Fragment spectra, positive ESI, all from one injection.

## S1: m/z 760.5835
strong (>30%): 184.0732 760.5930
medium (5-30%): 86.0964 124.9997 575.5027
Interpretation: Fragments are those of a phosphatidylcholine. Mass fits PC 34:1, C42H82NO8P, as [M+H]+.
Annotated peaks: m/z 86.0964 C5H12N+ | m/z 124.9997 C2H6O4P+ | m/z 184.0732 C5H15NO4P+ | m/z 575.5027 C37H67O4+ | m/z 760.5930 C42H83NO8P+ (precursor)

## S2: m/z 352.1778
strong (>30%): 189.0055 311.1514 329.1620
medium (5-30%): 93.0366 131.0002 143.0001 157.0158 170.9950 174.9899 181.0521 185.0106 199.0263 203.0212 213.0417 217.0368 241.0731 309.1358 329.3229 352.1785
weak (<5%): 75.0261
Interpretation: No annotation.

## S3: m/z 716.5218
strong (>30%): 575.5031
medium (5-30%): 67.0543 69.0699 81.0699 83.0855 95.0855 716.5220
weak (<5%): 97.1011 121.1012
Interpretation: [M+H]+ of PE 34:2, C39H74NO8P (rule-based lipid annotation).
Annotated peaks: m/z 67.0543 C5H7+ | m/z 69.0699 C5H9+ | m/z 81.0699 C6H9+ | m/z 83.0855 C6H11+ | m/z 95.0855 C7H11+ | m/z 97.1011 C7H13+ | m/z 121.1012 C9H13+ | m/z 575.5031 C37H67O4+ | m/z 716.5220 C39H75NO8P+ (precursor)

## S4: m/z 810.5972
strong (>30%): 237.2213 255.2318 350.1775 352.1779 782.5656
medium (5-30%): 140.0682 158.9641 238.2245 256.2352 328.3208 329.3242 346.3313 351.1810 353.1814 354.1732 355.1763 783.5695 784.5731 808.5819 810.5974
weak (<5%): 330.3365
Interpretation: Not annotated.

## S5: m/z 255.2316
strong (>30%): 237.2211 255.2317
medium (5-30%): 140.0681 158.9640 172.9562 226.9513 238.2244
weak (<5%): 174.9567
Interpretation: Likely formula C16H30O2 ([M+H]+, ion C16H31O2+). (p = 0.95).
Annotated peaks: m/z 237.2211 C16H29O+ | m/z 255.2317 C16H31O2+ (precursor)
